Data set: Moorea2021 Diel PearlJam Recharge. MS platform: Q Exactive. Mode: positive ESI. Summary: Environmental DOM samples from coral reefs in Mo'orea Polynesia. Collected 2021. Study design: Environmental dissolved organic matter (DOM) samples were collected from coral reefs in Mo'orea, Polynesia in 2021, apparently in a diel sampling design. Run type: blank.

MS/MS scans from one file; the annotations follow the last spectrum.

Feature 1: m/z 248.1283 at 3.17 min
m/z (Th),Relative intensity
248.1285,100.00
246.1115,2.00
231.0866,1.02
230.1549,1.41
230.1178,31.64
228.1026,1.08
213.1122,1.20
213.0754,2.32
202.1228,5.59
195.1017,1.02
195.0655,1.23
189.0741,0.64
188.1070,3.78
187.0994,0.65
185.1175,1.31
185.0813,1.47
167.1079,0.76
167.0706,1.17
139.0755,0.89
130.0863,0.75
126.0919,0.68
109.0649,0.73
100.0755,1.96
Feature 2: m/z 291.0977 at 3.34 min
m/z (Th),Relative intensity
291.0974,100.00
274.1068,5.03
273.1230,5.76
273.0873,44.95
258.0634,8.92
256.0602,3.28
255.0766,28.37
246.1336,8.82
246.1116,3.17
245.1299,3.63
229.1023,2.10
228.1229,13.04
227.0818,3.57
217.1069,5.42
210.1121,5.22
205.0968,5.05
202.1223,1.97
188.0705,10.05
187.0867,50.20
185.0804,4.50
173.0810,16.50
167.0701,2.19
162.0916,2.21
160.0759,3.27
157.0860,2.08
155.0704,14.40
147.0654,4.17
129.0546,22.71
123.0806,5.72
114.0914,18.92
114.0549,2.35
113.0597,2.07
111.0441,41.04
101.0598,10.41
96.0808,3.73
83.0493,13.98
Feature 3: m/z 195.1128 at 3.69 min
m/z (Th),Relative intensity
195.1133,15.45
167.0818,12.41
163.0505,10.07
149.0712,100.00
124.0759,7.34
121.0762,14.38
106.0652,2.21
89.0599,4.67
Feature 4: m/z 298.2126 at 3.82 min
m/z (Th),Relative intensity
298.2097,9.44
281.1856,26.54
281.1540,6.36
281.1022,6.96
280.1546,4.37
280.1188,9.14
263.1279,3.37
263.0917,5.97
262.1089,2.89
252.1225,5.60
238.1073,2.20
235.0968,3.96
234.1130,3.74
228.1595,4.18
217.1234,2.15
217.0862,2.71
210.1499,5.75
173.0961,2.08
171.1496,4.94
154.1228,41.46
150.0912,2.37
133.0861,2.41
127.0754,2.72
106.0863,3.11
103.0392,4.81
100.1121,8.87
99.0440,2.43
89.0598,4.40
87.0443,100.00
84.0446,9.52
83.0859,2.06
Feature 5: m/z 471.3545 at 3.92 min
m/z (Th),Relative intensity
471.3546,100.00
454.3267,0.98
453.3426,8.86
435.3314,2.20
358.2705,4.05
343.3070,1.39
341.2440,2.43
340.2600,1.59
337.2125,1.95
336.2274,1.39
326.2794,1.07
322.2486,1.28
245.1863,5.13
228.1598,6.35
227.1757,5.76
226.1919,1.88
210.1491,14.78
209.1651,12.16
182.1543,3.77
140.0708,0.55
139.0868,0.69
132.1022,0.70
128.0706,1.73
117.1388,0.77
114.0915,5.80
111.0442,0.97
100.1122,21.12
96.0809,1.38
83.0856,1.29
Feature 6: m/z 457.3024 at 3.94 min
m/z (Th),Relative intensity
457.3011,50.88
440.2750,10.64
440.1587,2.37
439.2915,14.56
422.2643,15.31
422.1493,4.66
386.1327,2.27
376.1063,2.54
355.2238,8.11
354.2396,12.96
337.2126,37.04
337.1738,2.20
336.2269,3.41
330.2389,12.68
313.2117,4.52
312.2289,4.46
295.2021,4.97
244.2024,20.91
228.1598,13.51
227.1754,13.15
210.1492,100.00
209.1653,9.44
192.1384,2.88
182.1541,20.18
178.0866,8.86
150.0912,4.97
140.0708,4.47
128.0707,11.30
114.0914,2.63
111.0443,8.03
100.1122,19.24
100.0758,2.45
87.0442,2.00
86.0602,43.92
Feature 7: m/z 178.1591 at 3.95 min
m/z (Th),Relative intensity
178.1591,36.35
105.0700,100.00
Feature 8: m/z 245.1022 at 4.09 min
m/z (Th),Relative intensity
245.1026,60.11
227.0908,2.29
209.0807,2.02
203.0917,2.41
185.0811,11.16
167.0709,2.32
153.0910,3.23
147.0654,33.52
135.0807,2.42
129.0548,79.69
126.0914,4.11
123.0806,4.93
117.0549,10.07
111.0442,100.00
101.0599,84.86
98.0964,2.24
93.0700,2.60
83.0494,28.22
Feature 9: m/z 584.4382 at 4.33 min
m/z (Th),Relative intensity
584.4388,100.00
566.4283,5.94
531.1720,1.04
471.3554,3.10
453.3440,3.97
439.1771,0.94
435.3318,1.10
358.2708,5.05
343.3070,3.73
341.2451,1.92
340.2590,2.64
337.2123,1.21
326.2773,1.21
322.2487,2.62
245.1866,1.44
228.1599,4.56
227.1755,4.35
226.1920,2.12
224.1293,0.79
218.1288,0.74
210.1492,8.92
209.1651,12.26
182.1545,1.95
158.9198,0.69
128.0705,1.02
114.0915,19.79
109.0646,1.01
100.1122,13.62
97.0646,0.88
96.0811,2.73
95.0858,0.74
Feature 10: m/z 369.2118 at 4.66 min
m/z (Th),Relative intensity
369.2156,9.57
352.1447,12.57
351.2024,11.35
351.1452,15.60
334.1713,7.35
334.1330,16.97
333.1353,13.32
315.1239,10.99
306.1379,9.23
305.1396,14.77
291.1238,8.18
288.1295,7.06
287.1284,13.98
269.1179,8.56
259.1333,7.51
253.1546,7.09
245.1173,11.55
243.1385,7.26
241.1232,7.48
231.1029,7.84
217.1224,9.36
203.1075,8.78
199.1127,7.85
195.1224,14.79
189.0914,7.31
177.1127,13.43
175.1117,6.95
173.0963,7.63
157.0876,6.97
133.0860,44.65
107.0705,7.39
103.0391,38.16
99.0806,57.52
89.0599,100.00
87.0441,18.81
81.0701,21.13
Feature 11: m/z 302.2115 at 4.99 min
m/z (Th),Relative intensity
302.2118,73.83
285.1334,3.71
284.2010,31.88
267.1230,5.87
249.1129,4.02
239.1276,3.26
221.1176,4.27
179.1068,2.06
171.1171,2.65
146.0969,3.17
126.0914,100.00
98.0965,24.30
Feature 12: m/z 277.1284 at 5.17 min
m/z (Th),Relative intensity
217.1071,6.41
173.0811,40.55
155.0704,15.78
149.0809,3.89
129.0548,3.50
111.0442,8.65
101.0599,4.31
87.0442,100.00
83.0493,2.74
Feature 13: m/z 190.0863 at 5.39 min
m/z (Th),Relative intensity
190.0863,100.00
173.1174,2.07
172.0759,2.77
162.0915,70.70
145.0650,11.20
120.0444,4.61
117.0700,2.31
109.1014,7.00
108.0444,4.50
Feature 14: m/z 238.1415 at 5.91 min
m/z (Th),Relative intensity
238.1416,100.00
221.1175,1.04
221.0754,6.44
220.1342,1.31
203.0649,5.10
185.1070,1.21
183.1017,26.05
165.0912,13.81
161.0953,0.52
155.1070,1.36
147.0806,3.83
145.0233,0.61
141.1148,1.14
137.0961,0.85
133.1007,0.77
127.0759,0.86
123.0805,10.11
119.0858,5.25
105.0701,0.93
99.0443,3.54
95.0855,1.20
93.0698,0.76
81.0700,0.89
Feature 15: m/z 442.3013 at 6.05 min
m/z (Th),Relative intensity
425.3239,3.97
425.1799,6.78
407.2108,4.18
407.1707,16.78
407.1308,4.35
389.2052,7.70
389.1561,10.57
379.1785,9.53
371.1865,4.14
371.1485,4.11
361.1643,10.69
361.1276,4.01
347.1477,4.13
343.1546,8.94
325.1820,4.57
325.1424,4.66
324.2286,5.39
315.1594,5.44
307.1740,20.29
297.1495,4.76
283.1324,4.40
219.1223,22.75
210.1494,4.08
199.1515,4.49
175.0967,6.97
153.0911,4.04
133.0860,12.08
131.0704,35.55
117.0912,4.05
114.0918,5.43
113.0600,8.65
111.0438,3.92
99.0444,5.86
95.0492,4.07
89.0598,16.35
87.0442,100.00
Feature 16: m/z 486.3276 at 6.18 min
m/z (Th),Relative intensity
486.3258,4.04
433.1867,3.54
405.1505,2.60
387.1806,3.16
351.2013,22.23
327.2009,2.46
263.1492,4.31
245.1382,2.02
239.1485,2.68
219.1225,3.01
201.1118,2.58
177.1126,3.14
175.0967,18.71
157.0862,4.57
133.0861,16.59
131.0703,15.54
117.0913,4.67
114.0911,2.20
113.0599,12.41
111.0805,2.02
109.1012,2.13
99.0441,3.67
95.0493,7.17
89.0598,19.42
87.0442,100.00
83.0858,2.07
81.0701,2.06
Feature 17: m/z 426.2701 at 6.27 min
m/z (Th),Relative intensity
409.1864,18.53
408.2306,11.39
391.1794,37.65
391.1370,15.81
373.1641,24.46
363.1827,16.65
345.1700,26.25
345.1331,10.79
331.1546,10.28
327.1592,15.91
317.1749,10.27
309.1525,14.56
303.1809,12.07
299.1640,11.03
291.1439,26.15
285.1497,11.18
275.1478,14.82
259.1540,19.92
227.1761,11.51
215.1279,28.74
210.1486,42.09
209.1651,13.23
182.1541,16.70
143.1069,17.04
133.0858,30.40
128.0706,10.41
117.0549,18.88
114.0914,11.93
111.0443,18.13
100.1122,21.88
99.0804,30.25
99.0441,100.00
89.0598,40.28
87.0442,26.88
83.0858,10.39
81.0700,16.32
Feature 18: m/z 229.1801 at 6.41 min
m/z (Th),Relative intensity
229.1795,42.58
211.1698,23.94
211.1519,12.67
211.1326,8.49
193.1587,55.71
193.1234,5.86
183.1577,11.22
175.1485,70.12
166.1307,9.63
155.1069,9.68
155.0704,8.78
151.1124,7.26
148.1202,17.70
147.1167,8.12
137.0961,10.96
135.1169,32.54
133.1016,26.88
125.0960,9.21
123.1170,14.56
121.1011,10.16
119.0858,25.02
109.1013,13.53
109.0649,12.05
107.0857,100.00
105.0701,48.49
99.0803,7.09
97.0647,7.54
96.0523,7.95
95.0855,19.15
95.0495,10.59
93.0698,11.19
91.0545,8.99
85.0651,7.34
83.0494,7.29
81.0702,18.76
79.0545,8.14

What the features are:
1 (248.1283): The ion is C14H18NO3+. Confidence 1.00.
Annotated peaks: 100.0755 C5H10NO+ | 188.1070 C12H14NO+ loss of C2H4O2 | 202.1228 C13H16NO+ loss of CH2O2 | 230.1178 C14H16NO2+ loss of H2O | 248.1285 C14H18NO3+ (precursor)
2 (291.0977): Best ion formula, uncertain: C14H15N2O5+.
Annotated peaks: 83.0493 C5H7O+ | 96.0808 C6H10N+ | 101.0598 C5H9O2+ | 111.0441 C6H7O2+ | 113.0597 C6H9O2+ | 114.0549 C5H8NO2+ | 123.0806 C8H11O+ | 129.0546 C6H9O3+ | 147.0654 C6H11O4+ | 155.0704 C8H11O3+ | 160.0759 C10H10NO+ | 162.0916 C10H12NO+ | 167.0701 C9H11O3+ | 187.0867 C11H11N2O+ | 188.0705 C11H10NO2+ | 205.0968 C11H13N2O2+ loss of C3H2O3 | 227.0818 C13H11N2O2+ loss of CH2O2 + H2O | 255.0766 C14H11N2O3+ loss of 2 H2O | 256.0602 C14H10NO4+ loss of H2O + NH3 | 258.0634 C13H10N2O4+• | 273.0873 C14H13N2O4+ loss of H2O | 291.0974 C14H15N2O5+ (precursor)
3 (195.1128): Likely formula C10H14N2O2 ([M+H]+, ion C10H15N2O2+). Class: Benzene and substituted derivatives. Confidence 0.90.
Annotated peaks: 121.0762 C7H9N2+ loss of C3H6O2 | 124.0759 C7H10NO+ loss of C3H5NO | 149.0712 C8H9N2O+ loss of C2H6O | 167.0818 C8H11N2O2+ loss of C2H4 | 195.1133 C10H15N2O2+ (precursor)
4 (298.2126): Best ion formula, uncertain: C15H28N3O3+.
Annotated peaks: 84.0446 C4H6NO+ | 87.0443 C4H7O2+ | 100.1121 C6H14N+ | 103.0392 C4H7O3+ | 154.1228 C9H16NO+ | 171.1496 C9H19N2O+ | 210.1499 C12H20NO2+ loss of C3H8N2O | 228.1595 C12H22NO3+ loss of C3H6N2 | 281.1856 C15H25N2O3+ loss of NH3 | 298.2097 C15H28N3O3+ (precursor)
5 (471.3545): Likely formula C24H46N4O5 ([M+H]+, ion C24H47N4O5+).
Annotated peaks: 83.0856 C6H11+ | 96.0809 C6H10N+ | 100.1122 C6H14N+ | 111.0442 C6H7O2+ | 114.0915 C6H12NO+ | 128.0706 C6H10NO2+ | 182.1543 C11H20NO+ | 209.1651 C12H21N2O+ | 210.1491 C12H20NO2+ | 226.1919 C12H24N3O+ | 227.1757 C12H23N2O2+ | 228.1598 C12H22NO3+ | 245.1863 C12H25N2O3+ | 322.2486 C18H32N3O2+ | 340.2600 C18H34N3O3+ | 341.2440 C18H33N2O4+ | 343.3070 C18H39N4O2+ | 358.2705 C18H36N3O4+ | 453.3426 C24H45N4O4+ loss of H2O | 454.3267 C24H44N3O5+ loss of NH3 | 471.3546 C24H47N4O5+ (precursor)
6 (457.3024): Likely formula C22H40N4O6 ([M+H]+, ion C22H41N4O6+).
Annotated peaks: 86.0602 C4H8NO+ | 100.1122 C6H14N+ | 111.0443 C6H7O2+ | 128.0707 C6H10NO2+ | 140.0708 C7H10NO2+ | 150.0912 C9H12NO+ | 178.0866 C10H12NO2+ | 182.1541 C11H20NO+ | 209.1653 C12H21N2O+ | 210.1492 C12H20NO2+ | 227.1754 C12H23N2O2+ | 228.1598 C12H22NO3+ | 244.2024 C12H26N3O2+ | 295.2021 C16H27N2O3+ | 312.2289 C16H30N3O3+ | 313.2117 C16H29N2O4+ | 330.2389 C16H32N3O4+ | 337.2126 C18H29N2O4+ | 354.2396 C18H32N3O4+ | 355.2238 C18H31N2O5+ | 422.2643 C22H36N3O5+ loss of H2O + NH3 | 439.2915 C22H39N4O5+ loss of H2O | 440.2750 C22H38N3O6+ loss of NH3 | 457.3011 C22H41N4O6+ (precursor)
Candidates for C22H40N4O6 [M+H]+, with the chance of each: NC(=O)CCCCC(=O)NCCCCCCNC(=O)CCCCC(=O)NCCCC(=O)O (in silico), p=16% | none of these, p=84%
7 (178.1591): The ion is C12H20N+. Confidence 0.98.
Annotated peaks: 105.0700 C8H9+ loss of C4H11N | 178.1591 C12H20N+ (precursor)
8 (245.1022): Likely formula C11H16O6 ([M+H]+, ion C11H17O6+).
Annotated peaks: 83.0494 C5H7O+ | 101.0599 C5H9O2+ | 111.0442 C6H7O2+ | 117.0549 C5H9O3+ | 123.0806 C8H11O+ | 129.0548 C6H9O3+ | 147.0654 C6H11O4+ loss of C5H6O2 | 185.0811 C9H13O4+ loss of C2H4O2 | 245.1026 C11H17O6+ (precursor)
9 (584.4382): Likely formula C30H57N5O6 ([M+H]+, ion C30H58N5O6+).
Annotated peaks: 96.0811 C6H10N+ | 97.0646 C6H9O+ | 100.1122 C6H14N+ | 109.0646 C7H9O+ | 114.0915 C6H12NO+ | 128.0705 C6H10NO2+ | 182.1545 C11H20NO+ | 209.1651 C12H21N2O+ | 210.1492 C12H20NO2+ | 226.1920 C12H24N3O+ | 227.1755 C12H23N2O2+ | 228.1599 C12H22NO3+ | 245.1866 C12H25N2O3+ | 322.2487 C18H32N3O2+ | 337.2123 C18H29N2O4+ | 340.2590 C18H34N3O3+ | 343.3070 C18H39N4O2+ | 358.2708 C18H36N3O4+ | 453.3440 C24H45N4O4+ | 471.3554 C24H47N4O5+ | 566.4283 C30H56N5O5+ loss of H2O | 584.4388 C30H58N5O6+ (precursor)
10 (369.2118): Likely formula C16H32O9 ([M+H]+, ion C16H33O9+).
Annotated peaks: 81.0701 C6H9+ | 87.0441 C4H7O2+ | 89.0599 C4H9O2+ | 99.0806 C6H11O+ | 103.0391 C4H7O3+ | 107.0705 C4H11O3+ | 133.0860 C6H13O3+ | 173.0963 C12H13O+ | 175.1117 C12H15O+ | 177.1127 C8H17O4+ | 189.0914 C12H13O2+ | 195.1224 C8H19O5+ | 199.1127 C14H15O+ | 351.2024 C16H31O8+ loss of H2O | 369.2156 C16H33O9+ (precursor)
11 (302.2115): The ion is C19H28NO2+.
Annotated peaks: 98.0965 C6H12N+ | 126.0914 C7H12NO+ | 284.2010 C19H26NO+ loss of H2O | 302.2118 C19H28NO2+ (precursor)
12 (277.1284): Likely formula C12H20O7 ([M+H]+, ion C12H21O7+). Confidence 0.98.
Annotated peaks: 87.0442 C4H7O2+ | 101.0599 C5H9O2+ | 111.0442 C6H7O2+ | 155.0704 C8H11O3+ | 173.0811 C8H13O4+ | 217.1071 C10H17O5+ loss of C2H4O2
Candidates for C12H20O7 [M+H]+, with the chance of each: 6-[2-(2-acetyloxyethoxy)ethoxy]-6-oxohexanoic acid, CC(=O)OCCOCCOC(=O)CCCCC(=O)O (in silico), p=19% | none of these, p=81%
13 (190.0863): The ion is C11H12NO2+.
Annotated peaks: 108.0444 C6H6NO+ loss of C5H6O | 120.0444 C7H6NO+ loss of C4H6O | 145.0650 C10H9O+ loss of CH3NO | 162.0915 C10H12NO+ loss of CO | 190.0863 C11H12NO2+ (precursor)
Candidates for C11H13NO3 [M+H-H2O]+, with the chance of each: 2-(2-hydroxypropan-2-yl)-4H-1,4-benzoxazin-3-one, CC(C)(O)C1Oc2ccccc2NC1=O, p=5% | CC1(C)Oc2ccccc2NC1C(=O)O (in silico), p=5% | none of these, p=90%
14 (238.1415): The ion is C11H21NNaO3+. Another ion of the same compound would help confirm this.
Annotated peaks: 95.0855 C7H11+ | 99.0443 C5H7O2+ | 119.0858 C9H11+ | 123.0805 C8H11O+ | 147.0806 C10H11O+ loss of CH10NNaO2 | 155.1070 C9H15O2+ loss of C2H6NNaO | 165.0912 C10H13O2+ loss of CH8NNaO | 183.1017 C10H15O3+ loss of CH6NNa | 238.1416 C11H21NNaO3+ (precursor)
15 (442.3013): Likely formula C20H40O9 ([M+NH4]+, ion C20H44NO9+).
Annotated peaks: 87.0442 C4H7O2+ | 89.0598 C4H9O2+ | 95.0492 C6H7O+ | 99.0444 C5H7O2+ | 113.0600 C6H9O2+ | 117.0912 C6H13O2+ | 131.0704 C6H11O3+ | 133.0860 C6H13O3+ | 153.0911 C9H13O2+ | 175.0967 C8H15O4+ | 210.1494 C12H20NO2+ | 219.1223 C10H19O5+
16 (486.3276): Likely formula C22H44O10 ([M+NH4]+, ion C22H48NO10+).
Annotated peaks: 87.0442 C4H7O2+ | 89.0598 C4H9O2+ | 95.0493 C6H7O+ | 113.0599 C6H9O2+ | 117.0913 C6H13O2+ | 131.0703 C6H11O3+ | 133.0861 C6H13O3+ | 157.0862 C8H13O3+ | 175.0967 C8H15O4+ | 263.1492 C12H23O6+ | 486.3258 C22H48NO10+ (precursor)
17 (426.2701): The ion is C19H40NO9+.
Annotated peaks: 81.0700 C6H9+ | 83.0858 C6H11+ | 87.0442 C4H7O2+ | 89.0598 C4H9O2+ | 99.0441 C5H7O2+ | 99.0804 C6H11O+ | 111.0443 C6H7O2+ | 117.0549 C5H9O3+ | 133.0858 C6H13O3+ | 143.1069 C8H15O2+ | 182.1541 C11H20NO+ | 210.1486 C12H20NO2+ | 215.1279 C11H19O4+
18 (229.1801): The ion is C13H25O3+. Possibly formed in the source. Confidence 1.00.
Annotated peaks: 79.0545 C6H7+ | 81.0702 C6H9+ | 83.0494 C5H7O+ | 85.0651 C5H9O+ | 91.0545 C7H7+ | 93.0698 C7H9+ | 95.0495 C6H7O+ | 95.0855 C7H11+ | 97.0647 C6H9O+ | 99.0803 C6H11O+ | 105.0701 C8H9+ | 107.0857 C8H11+ | 109.0649 C7H9O+ | 109.1013 C8H13+ | 119.0858 C9H11+ | 121.1011 C9H13+ | 123.1170 C9H15+ | 125.0960 C8H13O+ | 133.1016 C10H13+ loss of C3H12O3 | 135.1169 C10H15+ loss of C3H10O3 | 147.1167 C11H15+ loss of C2H10O3 | 151.1124 C10H15O+ loss of C3H10O2 | 155.1069 C9H15O2+ loss of C4H10O | 175.1485 C13H19+ loss of 3 H2O | 193.1587 C13H21O+ loss of 2 H2O | 211.1698 C13H23O2+ loss of H2O | 229.1795 C13H25O3+ (precursor)
